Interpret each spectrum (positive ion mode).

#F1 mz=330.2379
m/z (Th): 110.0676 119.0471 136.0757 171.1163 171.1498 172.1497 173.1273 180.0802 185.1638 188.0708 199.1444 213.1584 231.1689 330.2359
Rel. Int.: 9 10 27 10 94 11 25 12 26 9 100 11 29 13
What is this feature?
C16H32N3O4+; most likely C16H31N3O4 as [M+H]+. No structure assigned. Eluted at 3.3 min.
Peak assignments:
  119.0471: C6H5N3+•
  136.0757: C8H10NO+
  171.1163: C13H15+
  171.1498: C9H19N2O+
  180.0802: C13H10N+
  185.1638: C10H21N2O+
  199.1444: C10H19N2O2+
  330.2359: C16H32N3O4+ precursor
Structure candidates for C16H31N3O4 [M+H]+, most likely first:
  Val-Val-Ile, CCC(C)C(NC(=O)C(NC(=O)C(N)C(C)C)C(C)C)C(=O)O, p=0.16
  Val-Val-Leu, CC(C)CC(NC(=O)C(NC(=O)C(N)C(C)C)C(C)C)C(=O)O, p=0.12
  not listed, p=0.72

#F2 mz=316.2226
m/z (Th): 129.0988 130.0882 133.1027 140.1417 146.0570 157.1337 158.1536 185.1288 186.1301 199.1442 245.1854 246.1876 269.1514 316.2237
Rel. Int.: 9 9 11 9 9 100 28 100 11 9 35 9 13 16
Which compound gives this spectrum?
C15H30N3O4+; most likely C15H29N3O4 as [M+H]+. No structure assigned. Eluted at 3.5 min.
Peak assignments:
  157.1337: C8H17N2O+
  158.1536: C9H20NO+
  185.1288: C9H17N2O2+
  199.1442: C10H19N2O2+
  245.1854: C12H25N2O3+
  316.2237: C15H30N3O4+ precursor
Structure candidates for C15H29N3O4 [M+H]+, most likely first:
  Leu-Ala-Leu, CC(C)CC(N)C(=O)NC(C)C(=O)NC(CC(C)C)C(=O)O, p=0.06
  Ala-Ile-Ile, CCC(C)C(NC(=O)C(NC(=O)C(C)N)C(C)CC)C(=O)O, p=0.03
  Ala-Leu-Ile, CCC(C)C(NC(=O)C(CC(C)C)NC(=O)C(C)N)C(=O)O, p=0.03
  not listed, p=0.88

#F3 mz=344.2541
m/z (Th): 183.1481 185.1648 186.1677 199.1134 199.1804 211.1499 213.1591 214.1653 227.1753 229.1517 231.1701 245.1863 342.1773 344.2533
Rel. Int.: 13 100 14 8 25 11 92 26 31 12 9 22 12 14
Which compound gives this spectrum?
C17H34N3O4+; most likely C17H33N3O4 as [M+H]+. No structure assigned. Class: Polypeptides. Eluted at 3.6 min.
Peak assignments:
  183.1481: C10H19N2O+
  185.1648: C10H21N2O+
  199.1804: C11H23N2O+
  213.1591: C11H21N2O2+
  227.1753: C12H23N2O2+
  231.1701: C11H23N2O3+
  245.1863: C12H25N2O3+
  344.2533: C17H34N3O4+ precursor

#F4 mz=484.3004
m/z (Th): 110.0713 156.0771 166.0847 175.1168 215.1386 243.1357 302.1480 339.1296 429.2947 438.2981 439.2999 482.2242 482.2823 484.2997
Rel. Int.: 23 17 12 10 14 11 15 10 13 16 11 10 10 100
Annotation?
No annotation. Eluted at 4.0 min.

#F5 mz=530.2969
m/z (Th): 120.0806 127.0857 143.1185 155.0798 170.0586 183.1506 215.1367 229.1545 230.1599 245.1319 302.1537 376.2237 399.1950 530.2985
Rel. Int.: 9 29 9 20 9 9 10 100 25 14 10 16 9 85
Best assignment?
C27H40N5O6+; most likely C27H39N5O6 as [M+H]+. No structure assigned. Eluted at 4.0 min.
Peak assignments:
  120.0806: C8H10N+
  127.0857: C6H11N2O+
  143.1185: C7H15N2O+
  155.0798: C5H9N5O+•
  229.1545: C11H21N2O3+
  245.1319: C19H17+
  376.2237: C20H30N3O4+
  530.2985: C27H40N5O6+ precursor
Structure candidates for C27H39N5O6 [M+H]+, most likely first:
  CCC(C)C(NC(=O)C1CCCN1C(=O)C(Cc1ccccc1)NC(=O)C1CCCN1C(=O)CN)C(=O)O, p=0.45
  CC(C)CC(NC(=O)C1CCCN1C(=O)C(Cc1ccccc1)NC(=O)C1CCCN1C(=O)CN)C(=O)O, p=0.14
  not listed, p=0.41

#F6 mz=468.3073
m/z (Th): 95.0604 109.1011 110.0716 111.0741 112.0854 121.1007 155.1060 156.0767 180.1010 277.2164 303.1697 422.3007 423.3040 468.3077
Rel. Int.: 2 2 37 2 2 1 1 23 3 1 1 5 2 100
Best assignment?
C24H42N3O6+; most likely C24H41N3O6 as [M+H]+. No structure assigned. Eluted at 4.3 min.
Peak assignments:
  95.0604: C5H7N2+
  109.1011: C8H13+
  110.0716: C5H8N3+
  156.0767: C6H10N3O2+
  180.1010: C10H14NO2+
  422.3007: C23H40N3O4+
  468.3077: C24H42N3O6+ precursor

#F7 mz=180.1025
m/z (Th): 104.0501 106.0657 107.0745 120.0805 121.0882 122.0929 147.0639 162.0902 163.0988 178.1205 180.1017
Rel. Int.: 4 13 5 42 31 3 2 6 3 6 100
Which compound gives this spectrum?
The ion is C10H14NO2+. Eluted at 4.4 min.
Peak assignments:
  104.0501: C7H6N+
  106.0657: C7H8N+
  120.0805: C8H10N+
  121.0882: C8H11N+•
  180.1017: C10H14NO2+ precursor

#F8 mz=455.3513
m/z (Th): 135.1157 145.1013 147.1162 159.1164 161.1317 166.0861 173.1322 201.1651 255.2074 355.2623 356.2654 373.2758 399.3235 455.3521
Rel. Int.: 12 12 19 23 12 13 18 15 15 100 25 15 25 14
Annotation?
The ion is C30H47O3+. Eluted at 4.9 min.
Peak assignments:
  145.1013: C11H13+
  147.1162: C11H15+
  159.1164: C12H15+
  161.1317: C12H17+
  173.1322: C13H17+
  355.2623: C24H35O2+
  399.3235: C27H43O2+
  455.3521: C30H47O3+ precursor

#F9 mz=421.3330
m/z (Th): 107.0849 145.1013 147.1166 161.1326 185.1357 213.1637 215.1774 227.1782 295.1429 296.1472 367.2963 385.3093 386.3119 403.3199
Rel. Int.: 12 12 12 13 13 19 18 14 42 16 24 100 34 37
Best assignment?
The ion is C26H45O4+. Eluted at 5.1 min.
Peak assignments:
  107.0849: C8H11+
  145.1013: C11H13+
  147.1166: C11H15+
  161.1326: C12H17+
  213.1637: C16H21+
  227.1782: C17H23+
  385.3093: C26H41O2+
  403.3199: C26H43O3+
Structure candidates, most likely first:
  CC(CCC(O)CCO)C1CCC2C3C(O)CC4CC(O)CCC4(C)C3CC(O)C12C as [M+H-H2O]+, p=0.16
  CCC1(O)CC2CC(O)CCC2(C)C2CCC3(C)C(C(C)CCC(=O)O)CCC3C21 as [M+H]+, p=0.05
  Obeticholic acid, CCC1C(O)C2C3CCC(C(C)CCC(=O)O)C3(C)CCC2C2(C)CCC(O)CC12 as [M+H]+, p=0.04
  not listed, p=0.75

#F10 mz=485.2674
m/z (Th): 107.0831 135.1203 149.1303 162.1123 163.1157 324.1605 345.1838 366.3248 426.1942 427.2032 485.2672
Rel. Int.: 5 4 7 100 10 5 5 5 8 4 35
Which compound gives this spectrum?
No annotation. Eluted at 5.3 min.

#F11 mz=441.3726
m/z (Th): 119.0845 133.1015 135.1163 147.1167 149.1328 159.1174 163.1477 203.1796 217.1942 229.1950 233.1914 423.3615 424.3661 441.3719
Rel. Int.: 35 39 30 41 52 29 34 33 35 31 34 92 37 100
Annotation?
The ion is C30H49O2+. Eluted at 5.6 min.
Peak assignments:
  119.0845: C9H11+
  133.1015: C10H13+
  135.1163: C10H15+
  147.1167: C11H15+
  149.1328: C11H17+
  159.1174: C12H15+
  163.1477: C12H19+
  203.1796: C15H23+
  217.1942: C16H25+
  229.1950: C17H25+
  423.3615: C30H47O+
  441.3719: C30H49O2+ precursor

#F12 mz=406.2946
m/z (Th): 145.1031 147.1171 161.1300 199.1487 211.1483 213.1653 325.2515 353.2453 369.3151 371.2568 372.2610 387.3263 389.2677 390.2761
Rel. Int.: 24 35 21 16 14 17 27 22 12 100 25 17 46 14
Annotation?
C24H40NO4+; most likely C24H36O4 as [M+NH4]+. No structure assigned. Class: Steroids and steroid derivatives. Eluted at 5.7 min.
Peak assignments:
  147.1171: C11H15+
  199.1487: C15H19+
  211.1483: C16H19+
  325.2515: C23H33O+
  371.2568: C24H35O3+
  389.2677: C24H37O4+
  390.2761: C24H38O4+•
Structure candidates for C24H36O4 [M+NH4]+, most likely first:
  3,12-Diketocholanic acid, CC(CCC(=O)O)C1CCC2C3CCC4CC(=O)CCC4(C)C3CC(=O)C12C, p=0.45
  3,7-Diketocholanic acid, CC(CCC(=O)O)C1CCC2C3C(=O)CC4CC(=O)CCC4(C)C3CCC12C, p=0.07
  not listed, p=0.48

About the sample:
Organism or sample type: Homo sapiens
MS platform: maXis
Study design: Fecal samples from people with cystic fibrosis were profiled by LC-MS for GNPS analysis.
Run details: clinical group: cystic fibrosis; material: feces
Title: CF Fecal study
